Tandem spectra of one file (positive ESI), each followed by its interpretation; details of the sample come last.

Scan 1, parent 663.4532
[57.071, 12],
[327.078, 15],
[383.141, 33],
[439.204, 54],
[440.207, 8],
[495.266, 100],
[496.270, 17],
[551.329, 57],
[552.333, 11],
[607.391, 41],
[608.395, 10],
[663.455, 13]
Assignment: Neutral formula C42H63O4P ([M+H]+); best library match Tris(2,4-di-tert-butylphenyl)phosphate, SMILES CC(C)(C)c1cc(C(C)(C)C)ccc1OP(=O)(Oc1ccc(C(C)(C)C)cc1C(C)(C)C)Oc1ccc(C(C)(C)C)cc1C(C)(C)C. Retention 12.0 min.
Peak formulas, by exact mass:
663.455 C42H64O4P+ (precursor)
607.391 C38H56O4P+ loss of C4H8
551.329 C34H48O4P+
495.266 C30H40O4P+
439.204 C26H32O4P+
383.141 C22H24O4P+

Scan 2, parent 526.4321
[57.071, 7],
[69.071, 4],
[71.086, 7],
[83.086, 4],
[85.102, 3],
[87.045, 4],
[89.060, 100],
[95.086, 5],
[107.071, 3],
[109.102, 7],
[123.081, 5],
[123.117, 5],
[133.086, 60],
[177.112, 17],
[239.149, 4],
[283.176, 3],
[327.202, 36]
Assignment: C27H60NO8+; most likely C27H56O8 as [M+NH4]+. No structure assigned. Estimated probability 0.95. Retention 12.0 min.
Peak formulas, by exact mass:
327.202 C14H31O8+
109.102 C8H13+
95.086 C7H11+
71.086 C5H11+
69.071 C5H9+
57.071 C4H9+
Candidates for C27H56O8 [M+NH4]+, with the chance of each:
CCCCCCCCCCCCCOCCOCCOCCOCCOCCOCCOCCO (0.19)
CCCCCCCCCCCC(C)OCCOCCOCCOCCOCCOCCOCCO (in silico) (0.10)
none of these (0.71)

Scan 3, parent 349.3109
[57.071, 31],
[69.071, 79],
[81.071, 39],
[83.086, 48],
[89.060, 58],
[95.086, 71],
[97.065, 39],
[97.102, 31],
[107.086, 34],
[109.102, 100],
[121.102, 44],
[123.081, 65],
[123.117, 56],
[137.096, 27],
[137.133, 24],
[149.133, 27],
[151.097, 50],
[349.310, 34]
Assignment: Ion formula C23H41O2+; adduct and structure open. Estimated probability 0.99. Retention 12.0 min.
Peak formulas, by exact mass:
349.310 C23H41O2+ (precursor)
149.133 C11H17+
137.133 C10H17+
109.102 C8H13+
107.086 C8H11+
97.102 C7H13+
97.065 C6H9O+
95.086 C7H11+
83.086 C6H11+
81.071 C6H9+
69.071 C5H9+
57.071 C4H9+

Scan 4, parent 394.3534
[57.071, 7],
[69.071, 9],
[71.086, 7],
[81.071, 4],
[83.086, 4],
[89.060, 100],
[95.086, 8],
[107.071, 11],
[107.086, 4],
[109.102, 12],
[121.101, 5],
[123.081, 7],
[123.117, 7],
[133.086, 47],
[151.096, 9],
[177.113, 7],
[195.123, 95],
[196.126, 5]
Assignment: C21H48NO5+; most likely C21H44O5 as [M+NH4]+. No structure assigned. Estimated probability 0.95. Retention 12.0 min.
Peak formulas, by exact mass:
195.123 C8H19O5+
151.096 C6H15O4+
109.102 C8H13+
107.071 C4H11O3+
95.086 C7H11+
83.086 C6H11+
81.071 C6H9+
71.086 C5H11+
69.071 C5H9+
57.071 C4H9+
Candidates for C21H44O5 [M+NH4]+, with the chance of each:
2-[2-[2-(2-tridecoxyethoxy)ethoxy]ethoxy]ethanol, CCCCCCCCCCCCCOCCOCCOCCOCCO (0.13)
2-[2-[2-(2-tridecan-7-yloxyethoxy)ethoxy]ethoxy]ethanol, CCCCCCC(CCCCCC)OCCOCCOCCOCCO (0.06)
CCCCCCCCCCCC(C)OCCOCCOCCOCCO (in silico) (0.04)
none of these (0.77)

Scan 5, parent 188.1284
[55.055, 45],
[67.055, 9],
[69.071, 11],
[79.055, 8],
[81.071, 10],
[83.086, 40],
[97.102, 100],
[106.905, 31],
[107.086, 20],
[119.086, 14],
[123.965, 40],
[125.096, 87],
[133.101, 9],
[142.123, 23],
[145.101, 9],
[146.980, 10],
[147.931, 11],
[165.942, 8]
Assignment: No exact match. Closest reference: Azelaic acid, O=C(O)CCCCCCCC(=O)O ([M+H]+ 189.1121), shifted by -0.9840 (+HN -O). That gives C9H17NO3 ([M+H]+). The link is tentative. Retention 12.0 min.
Peak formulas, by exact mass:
142.123 C8H16NO+ loss of CH2O2
107.086 C8H11+ loss of CH7NO3
97.102 C7H13+ loss of C2H5NO3
83.086 C6H11+
81.071 C6H9+
79.055 C6H7+
69.071 C5H9+
67.055 C5H7+
55.055 C4H7+

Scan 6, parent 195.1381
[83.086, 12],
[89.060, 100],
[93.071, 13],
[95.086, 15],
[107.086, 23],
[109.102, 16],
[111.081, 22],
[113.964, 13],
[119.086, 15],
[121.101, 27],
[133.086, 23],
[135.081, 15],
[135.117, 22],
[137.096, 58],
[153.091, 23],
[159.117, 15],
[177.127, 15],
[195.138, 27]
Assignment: Ion formula C12H19O2+; adduct and structure open. Estimated probability 1.00. Retention 12.0 min.
Peak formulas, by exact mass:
195.138 C12H19O2+ (precursor)
177.127 C12H17O+ loss of H2O
159.117 C12H15+ loss of 2 H2O
153.091 C9H13O2+ loss of C3H6
135.081 C9H11O+ loss of C3H8O
119.086 C9H11+ loss of C3H8O2
111.081 C7H11O+ loss of C5H8O
109.102 C8H13+ loss of C4H6O2
107.086 C8H11+ loss of C4H8O2
95.086 C7H11+
93.071 C7H9+
83.086 C6H11+

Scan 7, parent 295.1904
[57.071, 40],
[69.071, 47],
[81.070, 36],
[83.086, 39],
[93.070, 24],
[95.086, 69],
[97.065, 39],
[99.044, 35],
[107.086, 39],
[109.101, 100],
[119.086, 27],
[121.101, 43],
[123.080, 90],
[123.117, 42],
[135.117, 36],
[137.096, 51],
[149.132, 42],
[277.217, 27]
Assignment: Ion formula C17H27O4+; adduct and structure open. Estimated probability 0.99. Retention 12.1 min.
Peak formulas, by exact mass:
149.132 C11H17+
119.086 C9H11+
109.101 C8H13+
107.086 C8H11+
99.044 C5H7O2+
97.065 C6H9O+
95.086 C7H11+
93.070 C7H9+
83.086 C6H11+
81.070 C6H9+
69.071 C5H9+
57.071 C4H9+

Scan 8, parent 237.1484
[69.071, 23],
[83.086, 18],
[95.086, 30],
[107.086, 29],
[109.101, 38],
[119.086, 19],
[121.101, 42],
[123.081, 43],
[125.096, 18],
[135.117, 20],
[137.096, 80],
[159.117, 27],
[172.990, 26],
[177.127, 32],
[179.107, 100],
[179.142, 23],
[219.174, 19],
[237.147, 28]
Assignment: C14H21O3+; most likely C14H20O3 as [M+H]+. No structure assigned. Estimated probability 0.81. Retention 12.1 min.
Peak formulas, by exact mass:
237.147 C14H21O3+ (precursor)
179.142 C12H19O+ loss of C2H2O2
179.107 C11H15O2+ loss of C3H6O
177.127 C12H17O+ loss of C2H4O2
159.117 C12H15+ loss of C2H6O3
119.086 C9H11+
109.101 C8H13+
107.086 C8H11+
95.086 C7H11+
83.086 C6H11+
69.071 C5H9+
Candidates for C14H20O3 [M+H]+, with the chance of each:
CC(=O)C=C(C)C12OOC(C=C1C)CC2(C)C (0.16)
none of these (0.84)

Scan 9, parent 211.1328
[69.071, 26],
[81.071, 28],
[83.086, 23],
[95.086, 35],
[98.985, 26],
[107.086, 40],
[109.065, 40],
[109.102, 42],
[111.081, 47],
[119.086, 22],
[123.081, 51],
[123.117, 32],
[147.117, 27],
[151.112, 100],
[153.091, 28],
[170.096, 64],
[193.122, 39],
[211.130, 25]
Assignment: C12H19O3+; most likely C12H18O3 as [M+H]+. No structure assigned. Estimated probability 0.86. Retention 12.1 min.
Peak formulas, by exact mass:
193.122 C12H17O2+ loss of H2O
153.091 C9H13O2+ loss of C3H6O
151.112 C10H15O+ loss of C2H4O2
147.117 C11H15+ loss of CH2O2 + H2O
119.086 C9H11+ loss of C3H8O3
111.081 C7H11O+
109.102 C8H13+
109.065 C7H9O+
107.086 C8H11+
95.086 C7H11+
83.086 C6H11+
81.071 C6H9+
69.071 C5H9+

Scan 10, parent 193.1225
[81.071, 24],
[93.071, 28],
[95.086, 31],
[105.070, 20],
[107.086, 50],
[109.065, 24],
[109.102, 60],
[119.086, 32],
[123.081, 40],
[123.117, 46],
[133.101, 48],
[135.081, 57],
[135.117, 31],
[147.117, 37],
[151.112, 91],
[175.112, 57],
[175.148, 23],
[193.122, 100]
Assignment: Ion formula C12H17O2+; adduct and structure open. Estimated probability 1.00. Retention 12.1 min.
Peak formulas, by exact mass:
193.122 C12H17O2+ (precursor)
175.112 C12H15O+ loss of H2O
151.112 C10H15O+ loss of C2H2O
147.117 C11H15+ loss of CH2O2
135.081 C9H11O+ loss of C3H6O
133.101 C10H13+ loss of C2H4O2
119.086 C9H11+ loss of C3H6O2
109.102 C8H13+ loss of C4H4O2
109.065 C7H9O+ loss of C5H8O
107.086 C8H11+ loss of C4H6O2
105.070 C8H9+ loss of C4H8O2
95.086 C7H11+ loss of C5H6O2
93.071 C7H9+
81.071 C6H9+

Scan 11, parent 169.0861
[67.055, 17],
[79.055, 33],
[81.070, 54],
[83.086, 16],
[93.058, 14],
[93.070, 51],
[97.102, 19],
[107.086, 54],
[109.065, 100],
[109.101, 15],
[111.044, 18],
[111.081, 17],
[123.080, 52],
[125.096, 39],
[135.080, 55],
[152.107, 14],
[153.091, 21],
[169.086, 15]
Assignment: Ion formula C9H13O3+; adduct and structure open. Estimated probability 0.99. Retention 12.1 min.
Peak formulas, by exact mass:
169.086 C9H13O3+ (precursor)
111.081 C7H11O+ loss of C2H2O2
111.044 C6H7O2+ loss of C3H6O
109.065 C7H9O+ loss of C2H4O2
107.086 C8H11+ loss of CH2O3
97.102 C7H13+ loss of C2O3
93.070 C7H9+ loss of C2H4O3
83.086 C6H11+ loss of C3H2O3
81.070 C6H9+ loss of C3H4O3
79.055 C6H7+ loss of C3H6O3
67.055 C5H7+

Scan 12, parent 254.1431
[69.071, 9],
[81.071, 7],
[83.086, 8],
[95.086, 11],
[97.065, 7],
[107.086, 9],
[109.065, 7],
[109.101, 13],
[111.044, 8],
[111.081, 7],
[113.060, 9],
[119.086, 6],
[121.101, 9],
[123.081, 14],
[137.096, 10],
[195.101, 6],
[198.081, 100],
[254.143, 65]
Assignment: [M+H]+ of C11H19N5S: Irgarol, CSc1nc(NC2CC2)nc(NC(C)(C)C)n1. Estimated probability 0.99. Retention 12.1 min.
Peak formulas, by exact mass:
254.143 C11H20N5S+ (precursor)
198.081 C7H12N5S+ from *Nc1nc(NC2CC2)nc(SC)n1
109.101 C8H13+
107.086 C8H11+
95.086 C7H11+
83.086 C6H11+
81.071 C6H9+
69.071 C5H9+
Candidates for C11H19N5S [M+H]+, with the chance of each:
Irgarol, CSc1nc(NC2CC2)nc(NC(C)(C)C)n1 (0.99)
none of these (0.01)

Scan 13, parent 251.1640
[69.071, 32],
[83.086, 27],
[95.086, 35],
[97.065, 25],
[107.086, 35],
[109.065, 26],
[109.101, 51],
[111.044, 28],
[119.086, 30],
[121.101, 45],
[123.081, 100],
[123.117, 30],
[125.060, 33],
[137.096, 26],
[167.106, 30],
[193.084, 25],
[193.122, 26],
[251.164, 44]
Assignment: Level 3: related to the [M+H]+ ion of Nootkatone, C=C(C)C1CCC2=CC(=O)CC(C)C2(C)C1, with +O2 (+31.9898 Da). Likely C15H22O3, observed as [M+H]+. Treat the relationship as a lead only. Retention 12.1 min.
Peak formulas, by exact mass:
251.164 C15H23O3+ (precursor)
193.122 C12H17O2+ loss of C3H6O
167.106 C10H15O2+ loss of C5H8O
125.060 C7H9O2+
119.086 C9H11+
111.044 C6H7O2+
109.101 C8H13+
109.065 C7H9O+
107.086 C8H11+
97.065 C6H9O+
95.086 C7H11+
83.086 C6H11+
69.071 C5H9+

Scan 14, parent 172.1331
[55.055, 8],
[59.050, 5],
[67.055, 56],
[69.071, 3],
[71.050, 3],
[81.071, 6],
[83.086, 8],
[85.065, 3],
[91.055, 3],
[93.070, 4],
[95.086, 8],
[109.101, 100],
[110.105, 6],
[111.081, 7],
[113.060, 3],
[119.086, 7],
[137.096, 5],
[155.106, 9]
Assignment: Ion formula C9H18NO2+; adduct and structure open. Estimated probability 1.00. Retention 12.1 min.
Peak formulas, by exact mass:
155.106 C9H15O2+ loss of NH3
119.086 C9H11+ loss of 2 H2O + NH3
111.081 C7H11O+ loss of C2H7NO
109.101 C8H13+ loss of CH5NO2
95.086 C7H11+ loss of C2H7NO2
93.070 C7H9+ loss of C2H9NO2
83.086 C6H11+ loss of C3H7NO2
81.071 C6H9+ loss of C3H9NO2
67.055 C5H7+
59.050 C3H7O+
55.055 C4H7+

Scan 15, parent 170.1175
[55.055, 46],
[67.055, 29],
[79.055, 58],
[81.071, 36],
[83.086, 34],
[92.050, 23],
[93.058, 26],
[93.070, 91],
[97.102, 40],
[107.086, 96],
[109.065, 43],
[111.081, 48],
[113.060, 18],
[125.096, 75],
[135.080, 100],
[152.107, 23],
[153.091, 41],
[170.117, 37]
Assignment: Ion formula C9H16NO2+; adduct and structure open. Estimated probability 1.00. Retention 12.2 min.
Peak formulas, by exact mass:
170.117 C9H16NO2+ (precursor)
153.091 C9H13O2+ loss of NH3
152.107 C9H14NO+ loss of H2O
135.080 C9H11O+ loss of H2O + NH3
113.060 C6H9O2+ loss of C3H7N
111.081 C7H11O+ loss of C2H5NO
109.065 C7H9O+ loss of C2H7NO
107.086 C8H11+ loss of CH5NO2
97.102 C7H13+ loss of C2H3NO2
93.070 C7H9+ loss of C2H7NO2
92.050 C6H6N+ loss of C3H10O2
83.086 C6H11+ loss of C3H5NO2
81.071 C6H9+ loss of C3H7NO2
79.055 C6H7+ loss of C3H9NO2
67.055 C5H7+
55.055 C4H7+

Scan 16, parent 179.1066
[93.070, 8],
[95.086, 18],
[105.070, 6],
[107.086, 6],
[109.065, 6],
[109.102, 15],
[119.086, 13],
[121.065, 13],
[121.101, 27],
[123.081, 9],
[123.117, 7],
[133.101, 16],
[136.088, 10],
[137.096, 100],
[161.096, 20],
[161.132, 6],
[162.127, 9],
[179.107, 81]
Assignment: Ion formula C11H15O2+; adduct and structure open. Estimated probability 1.00. Retention 12.2 min.
Peak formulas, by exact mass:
179.107 C11H15O2+ (precursor)
161.096 C11H13O+ loss of H2O
133.101 C10H13+ loss of CH2O2
121.065 C8H9O+ loss of C3H6O
119.086 C9H11+ loss of C2H4O2
109.102 C8H13+ loss of C3H2O2
109.065 C7H9O+ loss of C4H6O
107.086 C8H11+ loss of C3H4O2
105.070 C8H9+ loss of C3H6O2
95.086 C7H11+ loss of C4H4O2
93.070 C7H9+ loss of C4H6O2

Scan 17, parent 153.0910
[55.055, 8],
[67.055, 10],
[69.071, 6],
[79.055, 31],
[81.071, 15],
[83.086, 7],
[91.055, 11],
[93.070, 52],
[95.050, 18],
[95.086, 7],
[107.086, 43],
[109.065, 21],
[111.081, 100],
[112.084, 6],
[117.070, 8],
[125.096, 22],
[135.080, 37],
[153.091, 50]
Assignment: Ion formula C9H13O2+; adduct and structure open. Estimated probability 1.00. Retention 12.2 min.
Peak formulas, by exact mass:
153.091 C9H13O2+ (precursor)
135.080 C9H11O+ loss of H2O
117.070 C9H9+ loss of 2 H2O
111.081 C7H11O+ loss of C2H2O
109.065 C7H9O+ loss of C2H4O
107.086 C8H11+ loss of CH2O2
95.086 C7H11+ loss of C2H2O2
95.050 C6H7O+ loss of C3H6O
93.070 C7H9+ loss of C2H4O2
91.055 C7H7+ loss of C2H6O2
83.086 C6H11+ loss of C3H2O2
81.071 C6H9+ loss of C3H4O2
79.055 C6H7+ loss of C3H6O2
69.071 C5H9+ loss of C4H4O2
67.055 C5H7+ loss of C4H6O2
55.055 C4H7+ loss of C5H6O2

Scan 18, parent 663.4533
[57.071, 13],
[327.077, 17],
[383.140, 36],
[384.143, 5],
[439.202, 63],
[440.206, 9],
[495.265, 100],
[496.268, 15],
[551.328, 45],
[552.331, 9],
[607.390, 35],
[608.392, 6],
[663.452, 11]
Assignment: [M+H]+ of Tris(2,4-di-tert-butylphenyl)phosphate (C42H63O4P); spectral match. CC(C)(C)c1ccc(OP(=O)(Oc2ccc(C(C)(C)C)cc2C(C)(C)C)Oc2ccc(C(C)(C)C)cc2C(C)(C)C)c(C(C)(C)C)c1. Retention 12.2 min.
Peak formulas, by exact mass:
663.452 C42H64O4P+ (precursor)
607.390 C38H56O4P+ loss of C4H8
551.328 C34H48O4P+
495.265 C30H40O4P+
439.202 C26H32O4P+
383.140 C22H24O4P+
327.077 C18H16O4P+

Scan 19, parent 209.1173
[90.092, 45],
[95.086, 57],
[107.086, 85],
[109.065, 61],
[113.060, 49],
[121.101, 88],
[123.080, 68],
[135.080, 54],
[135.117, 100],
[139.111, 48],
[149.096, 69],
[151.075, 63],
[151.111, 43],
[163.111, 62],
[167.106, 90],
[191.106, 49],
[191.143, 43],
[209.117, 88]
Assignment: Ion formula C12H17O3+; adduct and structure open. Estimated probability 1.00. Retention 12.2 min.
Peak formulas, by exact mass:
209.117 C12H17O3+ (precursor)
191.106 C12H15O2+ loss of H2O
167.106 C10H15O2+ loss of C2H2O
163.111 C11H15O+ loss of CH2O2
151.111 C10H15O+ loss of C2H2O2
151.075 C9H11O2+ loss of C3H6O
149.096 C10H13O+ loss of C2H4O2
139.111 C9H15O+ loss of C3H2O2
135.080 C9H11O+ loss of C3H6O2
113.060 C6H9O2+ loss of C6H8O
109.065 C7H9O+
107.086 C8H11+
95.086 C7H11+

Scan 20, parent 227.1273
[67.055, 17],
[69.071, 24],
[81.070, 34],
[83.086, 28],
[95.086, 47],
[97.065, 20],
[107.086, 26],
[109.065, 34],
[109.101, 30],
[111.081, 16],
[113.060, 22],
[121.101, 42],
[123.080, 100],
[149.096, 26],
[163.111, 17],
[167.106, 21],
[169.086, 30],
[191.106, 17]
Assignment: C12H19O4+; most likely C12H18O4 as [M+H]+. No structure assigned. Estimated probability 0.74. Retention 12.2 min.
Peak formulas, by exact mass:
191.106 C12H15O2+ loss of 2 H2O
169.086 C9H13O3+ loss of C3H6O
167.106 C10H15O2+ loss of C2H4O2
163.111 C11H15O+ loss of CH2O2 + H2O
149.096 C10H13O+ loss of C2H6O3
113.060 C6H9O2+
111.081 C7H11O+
109.101 C8H13+
109.065 C7H9O+
107.086 C8H11+
97.065 C6H9O+
95.086 C7H11+
83.086 C6H11+
81.070 C6H9+
69.071 C5H9+
67.055 C5H7+

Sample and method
Source given for the study: environmental samples
Method: laboratory 12
Extract: PPL solid-phase extraction
Title: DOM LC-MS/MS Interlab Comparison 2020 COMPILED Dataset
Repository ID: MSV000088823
